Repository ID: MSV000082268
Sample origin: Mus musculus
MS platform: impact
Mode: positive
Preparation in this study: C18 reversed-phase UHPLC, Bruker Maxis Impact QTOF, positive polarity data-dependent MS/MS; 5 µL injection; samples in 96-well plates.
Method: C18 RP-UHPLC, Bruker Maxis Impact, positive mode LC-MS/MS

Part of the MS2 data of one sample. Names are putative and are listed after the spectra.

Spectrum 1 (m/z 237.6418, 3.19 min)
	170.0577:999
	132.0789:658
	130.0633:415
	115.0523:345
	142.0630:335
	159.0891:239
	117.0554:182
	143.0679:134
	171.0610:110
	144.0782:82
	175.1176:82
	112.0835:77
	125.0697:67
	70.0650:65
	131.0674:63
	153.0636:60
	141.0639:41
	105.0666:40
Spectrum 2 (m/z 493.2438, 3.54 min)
	201.1033:999 = C9H17N2OS+
	153.1004:746 = C8H13N2O+
	229.0978:566
	203.1186:306 = C9H19N2OS+
	202.1062:122
	70.0650:93 = C4H8N+
	265.1513:92 = C14H21N2O3+
	158.0976:88 = C8H16NS+
	328.1651:88
	231.1119:88 = C13H15N2O2+
	230.1011:84
	166.0845:75 = C9H12NO2+
	154.1032:72
	104.0518:53 = C4H10NS+
Spectrum 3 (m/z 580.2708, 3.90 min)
	141.1001:999 = C7H13N2O+
	159.0893:883 = C10H11N2+
	272.1720:472 = C16H22N3O+
	300.1666:217 = C17H22N3O2+
	130.0629:216 = C9H8N+
	285.0839:203 = C15H13N2O4+
	86.0953:188 = C5H12N+
	302.1095:177 = C15H16N3O4+
	170.0576:156 = C11H8NO+
	187.0841:146 = C11H11N2O+
	132.0783:140 = C9H10N+
	450.1608:135 = C24H24N3O6+
	166.0839:131 = C9H12NO2+
	185.1620:122
	120.0791:122
	160.0923:111
	415.1936:105 = C21H27N4O5+
	273.1758:101
Spectrum 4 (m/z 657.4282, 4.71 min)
	159.0900:999 = C10H11N2+
	272.1733:485 = C16H22N3O+
	413.2503:372 = C23H33N4O3+
	300.1672:310 = C17H22N3O2+
	227.1737:267 = C12H23N2O2+
	199.1777:211 = C11H23N2O+
	86.0963:171 = C5H12N+
	160.0920:168
	414.2537:109
	273.1786:97
	301.1697:94
	526.3345:83
	228.1778:80
	431.2633:77 = C23H35N4O4+
	245.1860:70
	368.2283:62
	255.1423:59 = C11H19N4O3+
	120.0787:58
Spectrum 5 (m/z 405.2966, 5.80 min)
	159.1151:999 = C12H15+
	369.2761:992 = C25H37O2+ (loss of 2 H2O)
	161.1316:572 = C12H17+
	133.0989:415 = C10H13+
	173.1321:352 = C13H17+
	147.1128:303
	145.0979:303
	135.1149:263 = C10H15+
	337.2487:257 = C24H33O+ (loss of CH8O3)
	355.2647:247
	370.2753:240
	199.1459:215 = C15H19+
	107.0848:214 = C8H11+
	121.0988:214 = C9H13+
	175.1097:198 = C12H15O+
	131.0824:184
	213.1609:178 = C16H21+
	177.1258:168 = C12H17O+
Spectrum 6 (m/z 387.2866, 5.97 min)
	369.2762:999 = C25H37O2+ (loss of H2O)
	145.0990:330 = C11H13+
	199.1464:324 = C15H19+
	213.1617:315 = C16H21+
	159.1146:307 = C12H15+
	185.1305:276 = C14H17+
	370.2792:249
	227.1412:248 = C16H19O+
	227.1780:239 = C17H23+
	239.1774:228 = C18H23+
	254.2011:207 = C19H26+•
	157.0993:190 = C12H13+
	133.0990:189 = C10H13+
	119.0841:186 = C9H11+
	209.1296:180 = C16H17+
	211.1458:171 = C16H19+
	337.2502:166 = C24H33O+ (loss of CH6O2)
	147.1147:156 = C11H15+
Spectrum 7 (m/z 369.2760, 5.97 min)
	369.2752:999 = C25H37O2+ (precursor)
	85.0276:563 = C4H5O2+
	159.1149:497 = C12H15+
	213.1600:444
	145.0993:436 = C11H13+
	119.0838:407 = C9H11+
	147.1160:363 = C11H15+
	199.1461:345 = C15H19+
	133.1007:330 = C10H13+
	157.0990:280 = C12H13+
	105.0690:268 = C8H9+
	107.0835:254 = C8H11+
	187.1453:223 = C14H19+
	211.1462:216 = C16H19+
	227.1783:212 = C17H23+
	185.1311:207 = C14H17+
	254.2004:189 = C19H26+•
	171.1131:184
Spectrum 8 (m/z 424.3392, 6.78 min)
	424.3389:999 = C25H46NO4+ (precursor)
	85.0280:839 = C4H5O2+
	144.1006:262 = C7H14NO2+
	95.0858:48 = C7H11+
	129.0792:43
	263.2358:40 = C18H31O+
	121.0981:36
	157.0482:36 = C7H9O4+
Spectrum 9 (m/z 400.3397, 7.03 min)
	400.3402:999 = C23H46NO4+ (precursor)
	85.0280:665 = C4H5O2+
	283.2609:295 = C18H35O2+
	341.2673:244 = C20H37O4+ (loss of C3H9N)
	144.1002:151 = C7H14NO2+
	95.0846:45 = C7H11+
	284.2649:42
	339.2126:39
	240.2406:32
	342.2786:30
	137.0597:29
Spectrum 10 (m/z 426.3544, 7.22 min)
	426.3550:999 = C25H48NO4+ (precursor)
	85.0279:736 = C4H5O2+
	144.0998:200 = C7H14NO2+
	86.0312:70
	121.1007:49 = C9H13+
	247.2416:48
	367.2785:48 = C22H39O4+ (loss of C3H9N)
	135.1145:48 = C10H15+
	339.2200:44
	317.1776:43
	335.1793:42
	60.0818:41
	303.1801:40
	265.2489:39 = C18H33O+
	149.1313:37 = C11H17+
	297.2061:35
	368.2876:34
Spectrum 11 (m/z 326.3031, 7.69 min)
	186.2209:999 = C12H28N+
	187.2232:180
	97.0994:171 = C7H13+
	184.2042:167 = C12H26N+

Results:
1 (237.6418): Unknown.
2 (493.2438): Ion C24H37N4O5S+, likely [M+H]+ of C24H36N4O5S; structure open.
Ranked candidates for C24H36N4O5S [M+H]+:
- CSCCC(NC(=O)C1CCCN1)C(=O)NC(C(=O)NC(Cc1ccccc1)C(=O)O)C(C)C (in silico) (0.23)
- none of these (0.77)
3 (580.2708): Ion C30H38N5O7+, likely [M+H]+ of C30H37N5O7; structure open. Likely class: Polypeptides.
Ranked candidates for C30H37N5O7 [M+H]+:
- CC(C)CC(N)C(=O)NC(Cc1c[nH]c2ccccc12)C(=O)NC(CC(=O)O)C(=O)NC(Cc1ccccc1)C(=O)O (in silico) (0.14)
- CCC(C)C(N)C(=O)NC(Cc1c[nH]c2ccccc12)C(=O)NC(CC(=O)O)C(=O)NC(Cc1ccccc1)C(=O)O (in silico) (0.04)
- none of these (0.82)
4 (657.4282): Ion C35H57N6O6+, likely [M+H]+ of C35H56N6O6; structure open.
5 (405.2966): Ion formula C25H41O4+; adduct and structure open. Likely class: Steroids and steroid derivatives.
6 (387.2866): Ion formula C25H39O3+; adduct and structure open. Likely class: Steroids and steroid derivatives.
7 (369.2760): Ion formula C25H37O2+; adduct and structure open.
8 (424.3392): [M]+ of CAR 18:2, C25H46NO4.
9 (400.3397): CAR 16:0, C23H45NO4, [M+H]+; acylcarnitine by its class-specific fragments.
10 (426.3544): Level 3: CAR 18:1 | C25H47NO4 | [M+H]+.
11 (326.3031): Ion formula C20H40NO2+; adduct and structure open.
